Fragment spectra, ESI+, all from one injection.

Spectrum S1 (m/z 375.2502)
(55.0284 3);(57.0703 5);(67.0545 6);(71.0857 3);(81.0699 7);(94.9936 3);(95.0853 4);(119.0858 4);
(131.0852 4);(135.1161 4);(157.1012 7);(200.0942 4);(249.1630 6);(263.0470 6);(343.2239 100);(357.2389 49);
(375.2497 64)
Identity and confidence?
Likely formula C21H36O4 ([M+Na]+, ion C21H36NaO4+). (p = 0.94). RT 444 s.
Fragment ions: m/z 57.0703 C4H9+; m/z 67.0545 C5H7+; m/z 81.0699 C6H9+; m/z 95.0853 C7H11+; m/z 157.1012 C12H13+; m/z 343.2239 C20H32NaO3+ (CH4O lost); m/z 357.2389 C21H34NaO3+ (H2O lost); m/z 375.2497 C21H36NaO4+ (precursor)

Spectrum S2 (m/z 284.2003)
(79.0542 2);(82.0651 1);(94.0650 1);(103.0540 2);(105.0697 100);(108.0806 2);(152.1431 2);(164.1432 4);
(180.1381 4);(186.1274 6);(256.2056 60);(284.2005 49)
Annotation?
Likely formula C19H25NO ([M+H]+, ion C19H26NO+). (p = 0.84). RT 445 s.
Fragment ions: m/z 105.0697 C8H9+; m/z 186.1274 C13H16N+ (C6H10O lost); m/z 256.2056 C18H26N+ (CO lost); m/z 284.2005 C19H26NO+ (precursor)

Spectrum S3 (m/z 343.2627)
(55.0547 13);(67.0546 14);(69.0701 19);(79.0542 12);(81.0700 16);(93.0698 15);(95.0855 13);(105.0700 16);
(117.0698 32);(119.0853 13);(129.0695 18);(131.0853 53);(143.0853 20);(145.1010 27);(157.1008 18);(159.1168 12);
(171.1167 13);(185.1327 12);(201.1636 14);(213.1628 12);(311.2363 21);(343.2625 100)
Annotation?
Composition C23H35O2+; not identified further. (p = 1.00). RT 446 s.
Fragment ions: m/z 55.0547 C4H7+; m/z 67.0546 C5H7+; m/z 69.0701 C5H9+; m/z 79.0542 C6H7+; m/z 81.0700 C6H9+; m/z 93.0698 C7H9+; m/z 95.0855 C7H11+; m/z 105.0700 C8H9+; m/z 117.0698 C9H9+; m/z 119.0853 C9H11+; m/z 129.0695 C10H9+; m/z 143.0853 C11H11+; m/z 145.1010 C11H13+; m/z 157.1008 C12H13+; m/z 159.1168 C12H15+; m/z 171.1167 C13H15+; m/z 185.1327 C14H17+; m/z 201.1636 C15H21+; m/z 213.1628 C16H21+; m/z 311.2363 C22H31O+ (CH4O lost); m/z 343.2625 C23H35O2+ (precursor)

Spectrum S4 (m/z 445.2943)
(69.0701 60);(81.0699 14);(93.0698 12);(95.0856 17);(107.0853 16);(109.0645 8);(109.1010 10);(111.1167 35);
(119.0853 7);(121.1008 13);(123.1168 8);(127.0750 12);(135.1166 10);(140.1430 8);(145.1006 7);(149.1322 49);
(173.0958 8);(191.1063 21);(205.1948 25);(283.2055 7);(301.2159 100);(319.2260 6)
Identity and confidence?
Composition C27H41O5+; not identified further. Likely class: Prenol lipids. (p = 0.94). RT 449 s.
Fragment ions: m/z 69.0701 C5H9+; m/z 81.0699 C6H9+; m/z 93.0698 C7H9+; m/z 95.0856 C7H11+; m/z 107.0853 C8H11+; m/z 109.0645 C7H9O+; m/z 109.1010 C8H13+; m/z 111.1167 C8H15+; m/z 119.0853 C9H11+; m/z 121.1008 C9H13+; m/z 123.1168 C9H15+; m/z 127.0750 C7H11O2+; m/z 135.1166 C10H15+; m/z 145.1006 C11H13+; m/z 149.1322 C11H17+; m/z 173.0958 C12H13O+; m/z 191.1063 C12H15O2+; m/z 205.1948 C15H25+; m/z 283.2055 C20H27O+; m/z 301.2159 C20H29O2+; m/z 319.2260 C20H31O3+

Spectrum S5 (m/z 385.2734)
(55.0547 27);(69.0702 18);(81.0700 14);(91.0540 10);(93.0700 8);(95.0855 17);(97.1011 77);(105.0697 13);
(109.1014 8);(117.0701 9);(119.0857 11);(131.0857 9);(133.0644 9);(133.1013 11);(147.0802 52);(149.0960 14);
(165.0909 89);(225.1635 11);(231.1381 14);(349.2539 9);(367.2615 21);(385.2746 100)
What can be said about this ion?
Composition C25H37O3+; not identified further. (p = 0.99). RT 450 s.
Fragment ions: m/z 55.0547 C4H7+; m/z 69.0702 C5H9+; m/z 81.0700 C6H9+; m/z 91.0540 C7H7+; m/z 93.0700 C7H9+; m/z 95.0855 C7H11+; m/z 97.1011 C7H13+; m/z 105.0697 C8H9+; m/z 109.1014 C8H13+; m/z 117.0701 C9H9+; m/z 119.0857 C9H11+; m/z 133.0644 C9H9O+; m/z 133.1013 C10H13+; m/z 147.0802 C10H11O+; m/z 149.0960 C10H13O+; m/z 165.0909 C10H13O2+; m/z 225.1635 C17H21+; m/z 231.1381 C15H19O2+; m/z 367.2615 C25H35O2+ (H2O lost); m/z 385.2746 C25H37O3+ (precursor)

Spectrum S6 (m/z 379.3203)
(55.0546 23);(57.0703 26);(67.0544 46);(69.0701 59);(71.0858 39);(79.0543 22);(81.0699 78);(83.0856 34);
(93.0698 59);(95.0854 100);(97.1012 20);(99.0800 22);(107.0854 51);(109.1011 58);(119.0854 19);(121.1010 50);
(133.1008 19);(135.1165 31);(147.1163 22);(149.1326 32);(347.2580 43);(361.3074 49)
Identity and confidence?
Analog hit: FA 18:3;O | [M+H]+ | delta +84.0939 | +C6H12. (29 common, 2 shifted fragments) Ion C24H43O3+, neutral C24H42O3. Most simply C6H12 more (longer chain), position undetermined. The link is tentative. RT 452 s.
Fragment ions: m/z 55.0546 C4H7+; m/z 57.0703 C4H9+; m/z 67.0544 C5H7+; m/z 69.0701 C5H9+; m/z 71.0858 C5H11+; m/z 79.0543 C6H7+; m/z 81.0699 C6H9+; m/z 83.0856 C6H11+; m/z 93.0698 C7H9+; m/z 95.0854 C7H11+; m/z 97.1012 C7H13+; m/z 99.0800 C6H11O+; m/z 107.0854 C8H11+; m/z 109.1011 C8H13+; m/z 119.0854 C9H11+; m/z 121.1010 C9H13+; m/z 133.1008 C10H13+; m/z 135.1165 C10H15+; m/z 147.1163 C11H15+; m/z 149.1326 C11H17+

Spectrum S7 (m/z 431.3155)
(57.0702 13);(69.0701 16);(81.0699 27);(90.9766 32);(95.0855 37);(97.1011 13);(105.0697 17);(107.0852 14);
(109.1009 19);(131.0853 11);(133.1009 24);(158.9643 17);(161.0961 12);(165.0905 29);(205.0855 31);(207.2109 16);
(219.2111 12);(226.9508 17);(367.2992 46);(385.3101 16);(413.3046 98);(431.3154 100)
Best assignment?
Composition C27H43O4+; not identified further. (p = 0.99). RT 453 s.
Fragment ions: m/z 57.0702 C4H9+; m/z 69.0701 C5H9+; m/z 81.0699 C6H9+; m/z 95.0855 C7H11+; m/z 97.1011 C7H13+; m/z 105.0697 C8H9+; m/z 107.0852 C8H11+; m/z 109.1009 C8H13+; m/z 133.1009 C10H13+; m/z 161.0961 C11H13O+; m/z 165.0905 C10H13O2+; m/z 205.0855 C12H13O3+; m/z 207.2109 C15H27+; m/z 219.2111 C16H27+; m/z 367.2992 C26H39O+ (CH2O2 + H2O lost); m/z 385.3101 C26H41O2+ (CH2O2 lost); m/z 413.3046 C27H41O3+ (H2O lost); m/z 431.3154 C27H43O4+ (precursor)

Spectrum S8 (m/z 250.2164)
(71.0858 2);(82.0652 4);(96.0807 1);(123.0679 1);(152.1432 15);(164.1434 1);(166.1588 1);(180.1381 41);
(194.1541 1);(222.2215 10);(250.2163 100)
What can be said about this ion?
Likely formula C16H27NO ([M+H]+, ion C16H28NO+). (p = 0.99). RT 454 s.
Fragment ions: m/z 71.0858 C5H11+; m/z 82.0652 C5H8N+; m/z 152.1432 C10H18N+ (C6H10O lost); m/z 180.1381 C11H18NO+ (C5H10 lost); m/z 222.2215 C15H28N+ (CO lost); m/z 250.2163 C16H28NO+ (precursor)

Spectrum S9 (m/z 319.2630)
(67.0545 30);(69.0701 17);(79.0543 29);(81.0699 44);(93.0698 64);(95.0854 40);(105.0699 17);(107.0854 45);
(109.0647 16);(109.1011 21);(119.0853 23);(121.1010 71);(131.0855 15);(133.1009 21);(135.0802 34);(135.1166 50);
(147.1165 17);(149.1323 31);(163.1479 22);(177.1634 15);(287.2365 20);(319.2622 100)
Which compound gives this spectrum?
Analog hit: FA 20:3;O | [M+H-H2O]+ | delta +14.0157 | +CH2. (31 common, 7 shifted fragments) That gives C21H35O2+. Reads as one more CH2 (methylated form or homolog). RT 455 s.
Fragment ions: m/z 67.0545 C5H7+; m/z 69.0701 C5H9+; m/z 79.0543 C6H7+; m/z 81.0699 C6H9+; m/z 93.0698 C7H9+; m/z 95.0854 C7H11+; m/z 105.0699 C8H9+; m/z 107.0854 C8H11+; m/z 109.1011 C8H13+; m/z 119.0853 C9H11+; m/z 121.1010 C9H13+; m/z 133.1009 C10H13+; m/z 135.0802 C9H11O+; m/z 135.1166 C10H15+; m/z 147.1165 C11H15+; m/z 149.1323 C11H17+; m/z 163.1479 C12H19+; m/z 177.1634 C13H21+; m/z 287.2365 C20H31O+ (CH4O lost); m/z 319.2622 C21H35O2+ (precursor)

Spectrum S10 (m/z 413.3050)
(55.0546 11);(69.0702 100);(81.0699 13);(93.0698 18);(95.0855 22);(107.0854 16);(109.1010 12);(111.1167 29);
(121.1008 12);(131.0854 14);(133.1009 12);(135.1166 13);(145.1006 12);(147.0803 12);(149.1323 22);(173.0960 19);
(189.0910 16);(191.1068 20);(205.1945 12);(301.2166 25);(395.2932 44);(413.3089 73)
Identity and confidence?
Unassigned. RT 456 s.

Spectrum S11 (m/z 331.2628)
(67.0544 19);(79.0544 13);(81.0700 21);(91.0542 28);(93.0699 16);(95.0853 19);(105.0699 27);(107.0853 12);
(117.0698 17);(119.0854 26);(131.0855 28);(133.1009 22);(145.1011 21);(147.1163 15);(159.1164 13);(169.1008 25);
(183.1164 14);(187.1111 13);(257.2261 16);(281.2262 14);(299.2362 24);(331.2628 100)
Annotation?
Composition C22H35O2+; not identified further. Likely class: Fatty Acyls. (p = 1.00). RT 458 s.
Fragment ions: m/z 67.0544 C5H7+; m/z 79.0544 C6H7+; m/z 81.0700 C6H9+; m/z 91.0542 C7H7+; m/z 93.0699 C7H9+; m/z 95.0853 C7H11+; m/z 105.0699 C8H9+; m/z 107.0853 C8H11+; m/z 117.0698 C9H9+; m/z 119.0854 C9H11+; m/z 133.1009 C10H13+; m/z 145.1011 C11H13+; m/z 147.1163 C11H15+; m/z 159.1164 C12H15+; m/z 169.1008 C13H13+; m/z 187.1111 C13H15O+; m/z 257.2261 C19H29+ (C3H6O2 lost); m/z 281.2262 C21H29+ (CH6O2 lost); m/z 299.2362 C21H31O+ (CH4O lost); m/z 331.2628 C22H35O2+ (precursor)

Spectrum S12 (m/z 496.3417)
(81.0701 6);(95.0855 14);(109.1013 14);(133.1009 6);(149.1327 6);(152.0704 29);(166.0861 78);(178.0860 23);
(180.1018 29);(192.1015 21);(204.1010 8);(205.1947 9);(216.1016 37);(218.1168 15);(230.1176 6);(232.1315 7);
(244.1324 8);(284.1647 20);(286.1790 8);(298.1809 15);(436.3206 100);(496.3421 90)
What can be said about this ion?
Composition C31H46NO4+; not identified further. (p = 0.99). RT 459 s.
Fragment ions: m/z 81.0701 C6H9+; m/z 95.0855 C7H11+; m/z 109.1013 C8H13+; m/z 133.1009 C10H13+; m/z 149.1327 C11H17+; m/z 152.0704 C8H10NO2+; m/z 166.0861 C9H12NO2+; m/z 178.0860 C10H12NO2+; m/z 180.1018 C10H14NO2+; m/z 192.1015 C11H14NO2+; m/z 204.1010 C12H14NO2+; m/z 205.1947 C15H25+; m/z 216.1016 C13H14NO2+; m/z 218.1168 C13H16NO2+; m/z 230.1176 C14H16NO2+; m/z 244.1324 C15H18NO2+; m/z 284.1647 C18H22NO2+; m/z 286.1790 C18H24NO2+; m/z 436.3206 C29H42NO2+ (C2H4O2 lost); m/z 496.3421 C31H46NO4+ (precursor)

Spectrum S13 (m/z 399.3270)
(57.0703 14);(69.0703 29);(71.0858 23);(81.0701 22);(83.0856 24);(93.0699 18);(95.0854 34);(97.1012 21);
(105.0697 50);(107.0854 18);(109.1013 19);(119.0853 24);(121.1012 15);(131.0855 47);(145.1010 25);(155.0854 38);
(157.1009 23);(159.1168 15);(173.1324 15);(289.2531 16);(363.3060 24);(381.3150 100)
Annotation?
Not annotated. RT 460 s.

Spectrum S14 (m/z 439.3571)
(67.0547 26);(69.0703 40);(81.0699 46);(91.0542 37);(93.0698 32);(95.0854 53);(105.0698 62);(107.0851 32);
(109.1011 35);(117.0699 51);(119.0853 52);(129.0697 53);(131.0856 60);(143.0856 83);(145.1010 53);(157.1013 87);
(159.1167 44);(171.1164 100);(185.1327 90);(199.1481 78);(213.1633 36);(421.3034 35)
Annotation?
Composition C30H47O2+; not identified further. (p = 0.99). RT 462 s.
Fragment ions: m/z 67.0547 C5H7+; m/z 69.0703 C5H9+; m/z 81.0699 C6H9+; m/z 91.0542 C7H7+; m/z 93.0698 C7H9+; m/z 95.0854 C7H11+; m/z 105.0698 C8H9+; m/z 107.0851 C8H11+; m/z 109.1011 C8H13+; m/z 117.0699 C9H9+; m/z 119.0853 C9H11+; m/z 129.0697 C10H9+; m/z 143.0856 C11H11+; m/z 145.1010 C11H13+; m/z 157.1013 C12H13+; m/z 159.1167 C12H15+; m/z 171.1164 C13H15+; m/z 185.1327 C14H17+; m/z 199.1481 C15H19+; m/z 213.1633 C16H21+

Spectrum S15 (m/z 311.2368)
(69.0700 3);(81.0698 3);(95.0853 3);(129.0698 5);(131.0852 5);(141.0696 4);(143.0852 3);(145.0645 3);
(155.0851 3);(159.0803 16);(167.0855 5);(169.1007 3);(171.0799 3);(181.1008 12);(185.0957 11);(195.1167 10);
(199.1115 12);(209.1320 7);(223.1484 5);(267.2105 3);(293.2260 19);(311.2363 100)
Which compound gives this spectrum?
Composition C22H31O+; not identified further. (p = 0.96). RT 463 s.
Fragment ions: m/z 69.0700 C5H9+; m/z 81.0698 C6H9+; m/z 95.0853 C7H11+; m/z 129.0698 C10H9+; m/z 141.0696 C11H9+; m/z 143.0852 C11H11+; m/z 145.0645 C10H9O+; m/z 155.0851 C12H11+; m/z 159.0803 C11H11O+; m/z 167.0855 C13H11+; m/z 169.1007 C13H13+; m/z 171.0799 C12H11O+; m/z 181.1008 C14H13+; m/z 185.0957 C13H13O+; m/z 195.1167 C15H15+; m/z 199.1115 C14H15O+; m/z 209.1320 C16H17+; m/z 223.1484 C17H19+ (C5H12O lost); m/z 267.2105 C20H27+ (C2H4O lost); m/z 293.2260 C22H29+ (H2O lost); m/z 311.2363 C22H31O+ (precursor)

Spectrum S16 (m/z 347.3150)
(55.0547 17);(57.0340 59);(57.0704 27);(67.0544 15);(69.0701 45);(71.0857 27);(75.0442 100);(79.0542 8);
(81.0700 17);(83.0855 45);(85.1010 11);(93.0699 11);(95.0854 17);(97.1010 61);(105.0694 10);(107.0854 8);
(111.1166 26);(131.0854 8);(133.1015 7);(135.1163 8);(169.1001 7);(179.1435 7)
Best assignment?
Likely formula C20H42O4 ([M+H]+, ion C20H43O4+). (p = 0.97). RT 465 s.
Fragment ions: m/z 55.0547 C4H7+; m/z 57.0340 C3H5O+; m/z 57.0704 C4H9+; m/z 67.0544 C5H7+; m/z 69.0701 C5H9+; m/z 71.0857 C5H11+; m/z 75.0442 C3H7O2+; m/z 79.0542 C6H7+; m/z 81.0700 C6H9+; m/z 83.0855 C6H11+; m/z 85.1010 C6H13+; m/z 93.0699 C7H9+; m/z 95.0854 C7H11+; m/z 97.1010 C7H13+; m/z 105.0694 C8H9+; m/z 107.0854 C8H11+; m/z 111.1166 C8H15+; m/z 133.1015 C10H13+; m/z 135.1163 C10H15+; m/z 179.1435 C12H19O+
Possible structures for C20H42O4 [M+H]+ (probability): 3-(2-hydroxyheptadecoxy)propane-1,2-diol, CCCCCCCCCCCCCCCC(O)COCC(O)CO (5%); 1-O-(2R-methoxy-hexadecyl)-glycerol, CCCCCCCCCCCCCCC(COCC(O)CO)OC (5%); none of these (90%)

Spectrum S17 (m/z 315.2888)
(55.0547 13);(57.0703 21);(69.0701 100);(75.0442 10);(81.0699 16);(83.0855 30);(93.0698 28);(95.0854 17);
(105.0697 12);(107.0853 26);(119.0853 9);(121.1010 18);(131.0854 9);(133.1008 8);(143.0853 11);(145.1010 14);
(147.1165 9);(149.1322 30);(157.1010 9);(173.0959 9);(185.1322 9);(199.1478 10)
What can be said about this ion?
Likely formula C19H38O3 ([M+H]+, ion C19H39O3+). (p = 0.83). RT 466 s.
Fragment ions: m/z 55.0547 C4H7+; m/z 57.0703 C4H9+; m/z 69.0701 C5H9+; m/z 75.0442 C3H7O2+; m/z 81.0699 C6H9+; m/z 83.0855 C6H11+; m/z 93.0698 C7H9+; m/z 95.0854 C7H11+; m/z 105.0697 C8H9+; m/z 107.0853 C8H11+; m/z 119.0853 C9H11+; m/z 121.1010 C9H13+; m/z 133.1008 C10H13+; m/z 147.1165 C11H15+; m/z 149.1322 C11H17+

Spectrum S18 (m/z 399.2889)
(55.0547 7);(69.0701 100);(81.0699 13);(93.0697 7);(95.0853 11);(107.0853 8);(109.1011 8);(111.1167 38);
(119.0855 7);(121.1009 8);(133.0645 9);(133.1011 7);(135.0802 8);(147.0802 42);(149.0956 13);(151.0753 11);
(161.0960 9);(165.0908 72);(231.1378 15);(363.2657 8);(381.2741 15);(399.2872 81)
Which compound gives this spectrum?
Composition C26H39O3+; not identified further. (p = 1.00). RT 469 s.
Fragment ions: m/z 55.0547 C4H7+; m/z 69.0701 C5H9+; m/z 81.0699 C6H9+; m/z 93.0697 C7H9+; m/z 95.0853 C7H11+; m/z 107.0853 C8H11+; m/z 109.1011 C8H13+; m/z 111.1167 C8H15+; m/z 119.0855 C9H11+; m/z 121.1009 C9H13+; m/z 133.0645 C9H9O+; m/z 133.1011 C10H13+; m/z 135.0802 C9H11O+; m/z 147.0802 C10H11O+; m/z 149.0956 C10H13O+; m/z 151.0753 C9H11O2+; m/z 161.0960 C11H13O+; m/z 165.0908 C10H13O2+; m/z 231.1378 C15H19O2+; m/z 399.2872 C26H39O3+ (precursor)

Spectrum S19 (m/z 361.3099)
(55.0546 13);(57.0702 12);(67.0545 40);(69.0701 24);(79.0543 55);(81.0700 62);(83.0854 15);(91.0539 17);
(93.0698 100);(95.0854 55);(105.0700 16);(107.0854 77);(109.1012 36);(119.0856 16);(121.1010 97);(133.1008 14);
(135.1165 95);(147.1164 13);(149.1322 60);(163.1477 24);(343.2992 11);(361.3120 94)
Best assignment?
Unassigned. RT 473 s.

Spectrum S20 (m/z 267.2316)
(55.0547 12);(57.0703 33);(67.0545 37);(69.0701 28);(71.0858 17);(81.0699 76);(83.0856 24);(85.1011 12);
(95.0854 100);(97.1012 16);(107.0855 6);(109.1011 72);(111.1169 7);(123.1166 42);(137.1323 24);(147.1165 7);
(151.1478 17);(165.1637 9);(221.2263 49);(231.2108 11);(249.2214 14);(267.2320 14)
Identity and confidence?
Composition C17H31O2+; not identified further. (p = 0.98). RT 474 s.
Fragment ions: m/z 55.0547 C4H7+; m/z 57.0703 C4H9+; m/z 67.0545 C5H7+; m/z 69.0701 C5H9+; m/z 71.0858 C5H11+; m/z 81.0699 C6H9+; m/z 83.0856 C6H11+; m/z 85.1011 C6H13+; m/z 95.0854 C7H11+; m/z 97.1012 C7H13+; m/z 107.0855 C8H11+; m/z 109.1011 C8H13+; m/z 111.1169 C8H15+; m/z 123.1166 C9H15+; m/z 137.1323 C10H17+; m/z 151.1478 C11H19+; m/z 165.1637 C12H21+; m/z 221.2263 C16H29+ (CH2O2 lost); m/z 231.2108 C17H27+ (2 H2O lost); m/z 249.2214 C17H29O+ (H2O lost); m/z 267.2320 C17H31O2+ (precursor)

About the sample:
Source given for the study: environmental samples
Acquired on: Q Exactive
Method: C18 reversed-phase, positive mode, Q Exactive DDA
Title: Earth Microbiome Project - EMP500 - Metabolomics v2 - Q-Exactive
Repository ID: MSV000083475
